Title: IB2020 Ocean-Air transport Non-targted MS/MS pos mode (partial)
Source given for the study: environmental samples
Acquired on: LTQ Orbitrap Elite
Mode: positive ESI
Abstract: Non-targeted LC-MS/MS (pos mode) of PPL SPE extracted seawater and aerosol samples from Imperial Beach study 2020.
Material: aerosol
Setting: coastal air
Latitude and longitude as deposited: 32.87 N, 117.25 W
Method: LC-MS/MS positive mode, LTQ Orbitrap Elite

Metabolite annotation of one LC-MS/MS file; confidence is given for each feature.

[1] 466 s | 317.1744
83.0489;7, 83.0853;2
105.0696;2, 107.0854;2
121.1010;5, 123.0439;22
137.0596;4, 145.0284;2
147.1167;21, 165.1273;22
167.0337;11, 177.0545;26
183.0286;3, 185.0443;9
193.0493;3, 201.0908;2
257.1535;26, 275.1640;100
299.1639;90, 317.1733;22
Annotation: Fragment formulas: 299.1639 C19H23O3+, 275.1640 C17H23O3+. C19H25O4+; most likely C19H24O4 as [M+H]+. No structure assigned.

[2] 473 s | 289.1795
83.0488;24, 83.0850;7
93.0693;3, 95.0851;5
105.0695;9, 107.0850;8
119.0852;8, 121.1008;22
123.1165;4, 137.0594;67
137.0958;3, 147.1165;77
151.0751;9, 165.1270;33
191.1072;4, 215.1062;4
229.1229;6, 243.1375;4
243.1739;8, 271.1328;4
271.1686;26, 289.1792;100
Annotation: Peaks explained: 271.1686 C18H23O2+, 165.1270 C11H17O+, 147.1165 C11H15+, 137.0594 C8H9O2+. The ion is C18H25O3+.

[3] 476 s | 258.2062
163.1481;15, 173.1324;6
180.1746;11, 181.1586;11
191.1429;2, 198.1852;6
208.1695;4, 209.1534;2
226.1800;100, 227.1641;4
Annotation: Fragment formulas: 226.1800 C13H24NO2+, 181.1586 C12H21O+, 180.1746 C12H22N+, 163.1481 C12H19+. C14H28NO3+; most likely C14H27NO3 as [M+H]+. No structure assigned. Class: Fatty Acyls.
Ranked candidates for C14H27NO3 [M+H]+: COC(=O)CCCCCCCCCCCC(N)=O (in silico), p=9% | 14-amino-14-oxotetradecanoic acid, NC(=O)CCCCCCCCCCCCC(=O)O (in silico), p=3% | not listed, p=88%
